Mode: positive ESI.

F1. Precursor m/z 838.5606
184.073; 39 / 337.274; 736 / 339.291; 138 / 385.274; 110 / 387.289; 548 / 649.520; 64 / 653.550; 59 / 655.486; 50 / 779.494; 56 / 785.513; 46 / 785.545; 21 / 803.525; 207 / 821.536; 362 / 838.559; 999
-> Ion formula C46H81NO10P+; adduct and structure open. Class: Glycerophospholipids. Observed at 305 s.
Fragment ions: m/z 337.274 C21H37O3+ | m/z 339.291 C21H39O3+ | m/z 387.289 C25H39O3+ | m/z 655.486 C41H68O4P+ | m/z 785.513 C46H74O8P+ loss of 2 H2O + NH3 | m/z 803.525 C46H76O9P+ loss of H2O + NH3 | m/z 821.536 C46H78O10P+ loss of NH3 | m/z 838.559 C46H81NO10P+ (precursor)

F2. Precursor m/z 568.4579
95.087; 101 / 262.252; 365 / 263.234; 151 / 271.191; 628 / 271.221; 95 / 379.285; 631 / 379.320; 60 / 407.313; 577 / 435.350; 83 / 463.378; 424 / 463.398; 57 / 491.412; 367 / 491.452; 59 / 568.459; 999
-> triacylglycerol; TG 30:2; C33H58O6; [M+NH4]+. Sum composition; the individual chains are not resolved. Observed at 379 s.
Fragment ions: m/z 95.087 C7H11+ | m/z 271.191 C15H27O4+ | m/z 379.285 C23H39O4+ | m/z 379.320 C24H43O3+ | m/z 435.350 C27H47O4+ | m/z 463.378 C29H51O4+ | m/z 491.412 C31H55O4+ loss of C2H7NO2 | m/z 568.459 C33H62NO6+ (precursor)

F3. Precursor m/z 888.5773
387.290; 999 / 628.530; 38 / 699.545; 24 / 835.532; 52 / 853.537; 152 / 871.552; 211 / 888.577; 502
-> Likely formula C50H79O10P ([M+NH4]+, ion C50H83NO10P+). Class: Glycerophospholipids. Observed at 320 s.
Fragment ions: m/z 387.290 C25H39O3+ | m/z 835.532 C50H76O8P+ loss of 2 H2O + NH3 | m/z 853.537 C50H78O9P+ loss of H2O + NH3 | m/z 871.552 C50H80O10P+ loss of NH3 | m/z 888.577 C50H83NO10P+ (precursor)

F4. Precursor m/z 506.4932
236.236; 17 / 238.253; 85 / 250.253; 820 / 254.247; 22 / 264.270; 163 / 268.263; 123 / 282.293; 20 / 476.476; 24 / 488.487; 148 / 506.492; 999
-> Likely formula C33H65NO3 ([M+H-H2O]+, ion C33H64NO2+). Class: Sphingolipids. Observed at 390 s.
Fragment ions: m/z 238.253 C16H32N+ | m/z 250.253 C17H32N+ | m/z 264.270 C18H34N+ | m/z 268.263 C17H34NO+ | m/z 506.492 C33H64NO2+ (precursor)

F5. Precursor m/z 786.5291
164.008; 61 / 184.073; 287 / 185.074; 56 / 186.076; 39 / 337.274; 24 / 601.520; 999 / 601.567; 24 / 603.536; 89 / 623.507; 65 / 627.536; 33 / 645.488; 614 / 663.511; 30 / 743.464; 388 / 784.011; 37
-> PS 36:3, C42H76NO10P, [M+H]+; phosphatidylserine by its class-specific fragments. Observed at 359 s.
Fragment ions: m/z 601.520 C39H69O4+ | m/z 603.536 C39H71O4+ | m/z 623.507 C41H67O4+ | m/z 645.488 C36H70O7P+

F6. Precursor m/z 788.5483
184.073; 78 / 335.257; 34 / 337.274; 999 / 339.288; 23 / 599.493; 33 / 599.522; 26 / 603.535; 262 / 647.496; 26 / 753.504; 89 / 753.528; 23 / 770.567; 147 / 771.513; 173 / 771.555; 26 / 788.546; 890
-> Likely formula C42H75O10P ([M+NH4]+, ion C42H79NO10P+). Class: Glycerophospholipids. Observed at 287 s.
Fragment ions: m/z 337.274 C21H37O3+ | m/z 603.535 C39H71O4+ | m/z 788.546 C42H79NO10P+ (precursor)

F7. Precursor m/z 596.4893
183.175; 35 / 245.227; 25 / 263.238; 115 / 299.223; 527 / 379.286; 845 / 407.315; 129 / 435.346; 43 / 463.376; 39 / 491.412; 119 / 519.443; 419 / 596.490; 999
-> Level 3: TG 32:2 | C35H62O6 | [M+NH4]+. Observed at 413 s.
Fragment ions: m/z 183.175 C12H23O+ | m/z 263.238 C18H31O+ | m/z 299.223 C17H31O4+ | m/z 379.286 C23H39O4+ | m/z 407.315 C25H43O4+ | m/z 435.346 C27H47O4+ | m/z 491.412 C31H55O4+ | m/z 519.443 C33H59O4+ loss of C2H7NO2 | m/z 596.490 C35H66NO6+ (precursor)

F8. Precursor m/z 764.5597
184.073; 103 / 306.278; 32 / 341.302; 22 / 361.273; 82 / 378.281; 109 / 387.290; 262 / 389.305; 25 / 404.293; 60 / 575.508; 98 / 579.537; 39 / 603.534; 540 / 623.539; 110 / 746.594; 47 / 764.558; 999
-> Ion formula C44H79NO7P+; adduct and structure open. Class: Glycerophospholipids. Observed at 417 s.
Fragment ions: m/z 184.073 C5H15NO4P+ | m/z 361.273 C23H37O3+ | m/z 378.281 C26H36NO+ | m/z 387.290 C25H39O3+ | m/z 389.305 C25H41O3+ | m/z 404.293 C21H43NO4P+ | m/z 579.537 C37H71O4+ | m/z 603.534 C39H71O4+ | m/z 764.558 C44H79NO7P+ (precursor)

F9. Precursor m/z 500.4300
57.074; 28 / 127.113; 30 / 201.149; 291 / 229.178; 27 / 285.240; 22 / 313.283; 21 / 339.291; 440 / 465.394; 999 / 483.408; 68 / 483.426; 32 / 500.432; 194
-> Fragments are those of a diacylglycerol. Mass fits DG 8:0_18:1, C29H54O5, as [M+NH4]+. Observed at 335 s.
Fragment ions: m/z 201.149 C11H21O3+ | m/z 339.291 C21H39O3+ | m/z 465.394 C29H53O4+ loss of H2O + NH3 | m/z 483.408 C29H55O5+ loss of NH3 | m/z 500.432 C29H58NO5+ (precursor)

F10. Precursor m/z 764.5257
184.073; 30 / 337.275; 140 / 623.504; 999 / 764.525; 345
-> phosphatidylethanolamine; PE 38:6; C43H74NO8P; [M+H]+. Observed at 359 s.
Fragment ions: m/z 337.275 C21H37O3+ | m/z 623.504 C41H67O4+ | m/z 764.525 C43H75NO8P+ (precursor)

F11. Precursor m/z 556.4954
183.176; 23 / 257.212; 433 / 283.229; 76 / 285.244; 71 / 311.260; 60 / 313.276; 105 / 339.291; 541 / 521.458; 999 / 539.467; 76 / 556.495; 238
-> Fragments are those of a diacylglycerol. Mass fits DG 12:0_18:1, C33H62O5, as [M+NH4]+. Observed at 411 s.
Fragment ions: m/z 257.212 C15H29O3+ | m/z 285.244 C17H33O3+ | m/z 311.260 C19H35O3+ | m/z 313.276 C19H37O3+ | m/z 339.291 C21H39O3+ | m/z 521.458 C33H61O4+ loss of H2O + NH3 | m/z 539.467 C33H63O5+ loss of NH3 | m/z 556.495 C33H66NO5+ (precursor)

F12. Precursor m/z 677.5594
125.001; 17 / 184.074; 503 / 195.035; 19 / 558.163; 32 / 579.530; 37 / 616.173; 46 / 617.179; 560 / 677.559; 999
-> Fragments are those of a sphingomyelin. Mass fits SM 32:0;O2, C37H77N2O6P, as [M+H]+. Sum composition; the individual chains are not resolved. Observed at 323 s.
Fragment ions: m/z 184.074 C5H15NO4P+ | m/z 677.559 C37H78N2O6P+ (precursor)

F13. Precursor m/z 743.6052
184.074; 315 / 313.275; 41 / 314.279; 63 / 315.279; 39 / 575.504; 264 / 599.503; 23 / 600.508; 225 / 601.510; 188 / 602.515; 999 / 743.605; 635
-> Likely formula C42H83N2O6P ([M+H]+, ion C42H84N2O6P+). Observed at 381 s.
Fragment ions: m/z 184.074 C5H15NO4P+ | m/z 313.275 C19H37O3+ | m/z 743.605 C42H84N2O6P+ (precursor)

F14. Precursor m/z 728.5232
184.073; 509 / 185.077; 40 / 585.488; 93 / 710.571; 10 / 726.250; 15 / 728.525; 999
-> phosphatidylcholine; PC 32:3; C40H74NO8P; [M+H]+. Only the total of carbons and double bonds is known. Observed at 329 s.
Fragment ions: m/z 184.073 C5H15NO4P+ | m/z 585.488 C38H65O4+ | m/z 728.525 C40H75NO8P+ (precursor)

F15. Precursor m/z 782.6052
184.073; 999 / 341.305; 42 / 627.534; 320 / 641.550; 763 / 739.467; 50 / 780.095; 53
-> Precursor ion composition C45H85NO7P+; no structure assigned. Observed at 417 s.
Fragment ions: m/z 184.073 C5H15NO4P+ | m/z 341.305 C21H41O3+ | m/z 627.534 C41H71O4+ | m/z 641.550 C42H73O4+

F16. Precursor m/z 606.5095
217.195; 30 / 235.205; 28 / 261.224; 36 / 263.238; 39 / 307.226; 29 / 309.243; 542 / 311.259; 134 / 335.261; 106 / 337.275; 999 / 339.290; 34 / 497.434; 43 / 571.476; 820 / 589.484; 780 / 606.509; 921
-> Lipid: DG 16:2_18:2 (C37H64O5, [M+NH4]+). Observed at 403 s.
Fragment ions: m/z 309.243 C19H33O3+ | m/z 311.259 C19H35O3+ | m/z 337.275 C21H37O3+ | m/z 571.476 C37H63O4+ loss of H2O + NH3 | m/z 589.484 C37H65O5+ loss of NH3 | m/z 606.509 C37H68NO5+ (precursor)

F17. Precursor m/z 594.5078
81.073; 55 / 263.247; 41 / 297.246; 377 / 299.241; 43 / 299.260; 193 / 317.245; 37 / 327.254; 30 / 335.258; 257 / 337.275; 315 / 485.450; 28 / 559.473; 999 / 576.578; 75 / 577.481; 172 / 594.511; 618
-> Ion formula C36H68NO5+; adduct and structure open. Class: Glycerolipids. Observed at 413 s.
Fragment ions: m/z 297.246 C21H31N+• | m/z 299.260 C18H35O3+ | m/z 335.258 C21H35O3+ | m/z 337.275 C21H37O3+ | m/z 559.473 C36H63O4+ loss of H2O + NH3 | m/z 594.511 C36H68NO5+ (precursor)

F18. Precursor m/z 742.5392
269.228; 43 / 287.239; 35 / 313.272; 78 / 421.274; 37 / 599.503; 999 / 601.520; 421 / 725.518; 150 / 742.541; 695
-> Level 3: PE 36:3 | C41H76NO8P | [M+H]+. Sum composition; the individual chains are not resolved. Observed at 351 s.
Fragment ions: m/z 269.228 C20H29+ | m/z 599.503 C39H67O4+ | m/z 601.520 C39H69O4+ | m/z 742.541 C41H77NO8P+ (precursor)

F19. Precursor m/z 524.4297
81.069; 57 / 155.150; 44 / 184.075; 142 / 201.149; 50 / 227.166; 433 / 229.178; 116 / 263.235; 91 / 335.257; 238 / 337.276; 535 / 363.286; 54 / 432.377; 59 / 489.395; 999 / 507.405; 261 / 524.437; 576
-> diacylglycerol; DG 28:3; C31H54O5; [M+NH4]+. Sum composition; the individual chains are not resolved. Observed at 315 s.
Fragment ions: m/z 201.149 C11H21O3+ | m/z 227.166 C13H23O3+ | m/z 337.276 C21H37O3+ | m/z 489.395 C31H53O4+ loss of H2O + NH3 | m/z 507.405 C31H55O5+ loss of NH3 | m/z 524.437 C31H58NO5+ (precursor)

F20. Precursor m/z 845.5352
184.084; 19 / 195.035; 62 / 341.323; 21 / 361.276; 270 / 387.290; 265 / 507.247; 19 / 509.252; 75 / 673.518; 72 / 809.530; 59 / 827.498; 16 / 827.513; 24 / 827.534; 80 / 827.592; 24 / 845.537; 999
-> Likely formula C48H77O10P ([M+H]+, ion C48H78O10P+). Class: Glycerophospholipids. Observed at 302 s.
Fragment ions: m/z 341.323 C25H41+ | m/z 361.276 C23H37O3+ | m/z 387.290 C25H39O3+ | m/z 509.252 C23H42O10P+ | m/z 845.537 C48H78O10P+ (precursor)

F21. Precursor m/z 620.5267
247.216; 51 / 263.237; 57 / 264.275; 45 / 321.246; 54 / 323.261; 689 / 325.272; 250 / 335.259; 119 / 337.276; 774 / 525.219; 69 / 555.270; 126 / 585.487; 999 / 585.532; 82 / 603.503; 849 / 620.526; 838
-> DG 17:2_18:2, C38H66O5, [M+NH4]+; diacylglycerol by its class-specific fragments. Double-bond positions are not determined. Observed at 421 s.
Fragment ions: m/z 263.237 C18H31O+ | m/z 323.261 C20H35O3+ | m/z 335.259 C21H35O3+ | m/z 337.276 C21H37O3+ | m/z 585.487 C38H65O4+ loss of H2O + NH3 | m/z 603.503 C38H67O5+ loss of NH3 | m/z 620.526 C38H70NO5+ (precursor)

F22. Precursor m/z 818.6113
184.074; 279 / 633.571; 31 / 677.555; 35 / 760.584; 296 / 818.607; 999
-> [M+H]+ of PC O-40:7, C48H84NO7P (rule-based lipid annotation). Observed at 395 s.
Fragment ions: m/z 184.074 C5H15NO4P+ | m/z 677.555 C45H73O4+ | m/z 818.607 C48H85NO7P+ (precursor)

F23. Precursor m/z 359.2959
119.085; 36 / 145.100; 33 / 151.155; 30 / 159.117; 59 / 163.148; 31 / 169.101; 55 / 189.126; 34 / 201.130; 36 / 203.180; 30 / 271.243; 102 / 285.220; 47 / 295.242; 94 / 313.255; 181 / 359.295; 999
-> Ion formula C24H39O2+; adduct and structure open. Observed at 290 s.
Fragment ions: m/z 159.117 C12H15+ | m/z 163.148 C12H19+ | m/z 203.180 C15H23+ | m/z 271.243 C20H31+ loss of C4H8O2 | m/z 295.242 C22H31+ loss of C2H8O2 | m/z 313.255 C22H33O+ loss of C2H6O | m/z 359.295 C24H39O2+ (precursor)

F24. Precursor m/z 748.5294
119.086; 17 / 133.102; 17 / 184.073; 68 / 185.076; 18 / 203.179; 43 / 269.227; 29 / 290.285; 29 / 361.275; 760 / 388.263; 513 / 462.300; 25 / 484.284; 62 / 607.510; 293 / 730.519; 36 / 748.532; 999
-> Ion formula C43H75NO7P+; adduct and structure open. Class: Glycerophospholipids. Observed at 379 s.
Fragment ions: m/z 184.073 C5H15NO4P+ | m/z 203.179 C15H23+ | m/z 361.275 C23H37O3+ | m/z 388.263 C20H39NO4P+ | m/z 484.284 C25H43NO6P+ | m/z 607.510 C41H67O3+ | m/z 730.519 C43H73NO6P+ loss of H2O | m/z 748.532 C43H75NO7P+ (precursor)

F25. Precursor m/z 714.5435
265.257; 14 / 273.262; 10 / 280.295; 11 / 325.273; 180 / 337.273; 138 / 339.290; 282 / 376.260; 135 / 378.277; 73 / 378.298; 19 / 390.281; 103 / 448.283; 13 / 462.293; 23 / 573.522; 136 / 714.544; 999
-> Likely formula C40H76NO7P ([M+H]+, ion C40H77NO7P+). Class: Glycerophospholipids. Observed at 416 s.
Fragment ions: m/z 325.273 C20H37O3+ | m/z 337.273 C21H37O3+ | m/z 339.290 C21H39O3+ | m/z 376.260 C19H39NO4P+ | m/z 378.277 C19H41NO4P+ | m/z 390.281 C27H36NO+ | m/z 448.283 C22H43NO6P+ | m/z 714.544 C40H77NO7P+ (precursor)

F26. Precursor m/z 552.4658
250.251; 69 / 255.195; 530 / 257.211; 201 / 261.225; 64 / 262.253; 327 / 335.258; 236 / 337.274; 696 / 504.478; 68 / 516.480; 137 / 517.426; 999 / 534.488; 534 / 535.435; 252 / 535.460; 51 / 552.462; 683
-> Ion formula C33H62NO5+; adduct and structure open. Class: Glycerolipids. Observed at 356 s.
Fragment ions: m/z 255.195 C15H27O3+ | m/z 262.253 C18H32N+ | m/z 335.258 C21H35O3+ | m/z 337.274 C21H37O3+ | m/z 517.426 C33H57O4+ loss of H2O + NH3 | m/z 535.435 C33H59O5+ loss of NH3 | m/z 552.462 C33H62NO5+ (precursor)

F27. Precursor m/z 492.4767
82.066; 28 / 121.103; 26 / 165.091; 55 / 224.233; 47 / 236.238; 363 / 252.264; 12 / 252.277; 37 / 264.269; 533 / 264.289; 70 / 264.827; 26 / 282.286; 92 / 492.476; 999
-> Level 3: Cer 32:1;O2 | C32H63NO3 | [M+H-H2O]+. Only the total of carbons and double bonds is known. Observed at 371 s.
Fragment ions: m/z 82.066 C5H8N+ | m/z 165.091 C10H13O2+ | m/z 236.238 C16H30N+ | m/z 264.269 C18H34N+ | m/z 492.476 C32H62NO2+ (precursor)

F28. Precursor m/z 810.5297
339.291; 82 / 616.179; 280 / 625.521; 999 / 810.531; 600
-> Fragments are those of a phosphatidylserine. Mass fits PS 38:5, C44H76NO10P, as [M+H]+. Observed at 337 s.
Fragment ions: m/z 339.291 C21H39O3+ | m/z 810.531 C44H77NO10P+ (precursor)

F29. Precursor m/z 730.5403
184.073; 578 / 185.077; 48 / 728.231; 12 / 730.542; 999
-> Lipid: PC 32:2 (C40H76NO8P, [M+H]+). Observed at 354 s.
Fragment ions: m/z 184.073 C5H15NO4P+ | m/z 730.542 C40H77NO8P+ (precursor)

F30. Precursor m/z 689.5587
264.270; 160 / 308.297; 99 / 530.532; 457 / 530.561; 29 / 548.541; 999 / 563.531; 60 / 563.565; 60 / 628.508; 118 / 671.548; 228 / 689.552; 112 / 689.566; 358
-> Likely formula C38H77N2O6P ([M+H]+, ion C38H78N2O6P+). Class: Organic phosphoric acids and derivatives. Observed at 395 s.
Fragment ions: m/z 264.270 C18H34N+ | m/z 308.297 C20H38NO+ | m/z 530.532 C36H68NO+ | m/z 548.541 C36H70NO2+ | m/z 628.508 C36H71NO5P+ loss of C2H7NO | m/z 671.548 C38H76N2O5P+ loss of H2O | m/z 689.566 C38H78N2O6P+ (precursor)

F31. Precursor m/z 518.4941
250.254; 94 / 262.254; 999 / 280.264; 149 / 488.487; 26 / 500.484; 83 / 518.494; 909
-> Ion formula C34H64NO2+; adduct and structure open. Observed at 378 s.
Fragment ions: m/z 250.254 C17H32N+ | m/z 262.254 C18H32N+ | m/z 280.264 C18H34NO+ | m/z 500.484 C34H62NO+ loss of H2O | m/z 518.494 C34H64NO2+ (precursor)

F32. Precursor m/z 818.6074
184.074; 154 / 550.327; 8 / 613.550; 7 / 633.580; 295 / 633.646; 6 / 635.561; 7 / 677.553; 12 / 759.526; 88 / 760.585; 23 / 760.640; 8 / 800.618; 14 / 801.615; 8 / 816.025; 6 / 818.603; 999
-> Level 3: PC O-40:7 | C48H84NO7P | [M+H]+. Observed at 422 s.
Fragment ions: m/z 184.074 C5H15NO4P+ | m/z 633.580 C41H77O4+ | m/z 818.603 C48H85NO7P+ (precursor)

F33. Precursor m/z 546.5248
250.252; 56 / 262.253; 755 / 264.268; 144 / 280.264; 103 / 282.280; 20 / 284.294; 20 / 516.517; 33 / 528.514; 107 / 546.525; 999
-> Ion formula C36H68NO2+; adduct and structure open. Class: Fatty Acyls. Observed at 416 s.
Fragment ions: m/z 262.253 C18H32N+ | m/z 264.268 C18H34N+ | m/z 280.264 C18H34NO+ | m/z 516.517 C35H66NO+ loss of CH2O | m/z 528.514 C36H66NO+ loss of H2O | m/z 546.525 C36H68NO2+ (precursor)

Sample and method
Study organism: Homo sapiens/Rattus norvegicus
Study design: Plasma from obese breast cancer survivors in a clinical weight loss study (low carbohydrate or low fat diet) was profiled by LC-MS, alongside rat plasma and mammary fat pad tissue from a parallel weight loss model.
Method: QTOF positive mode
Study: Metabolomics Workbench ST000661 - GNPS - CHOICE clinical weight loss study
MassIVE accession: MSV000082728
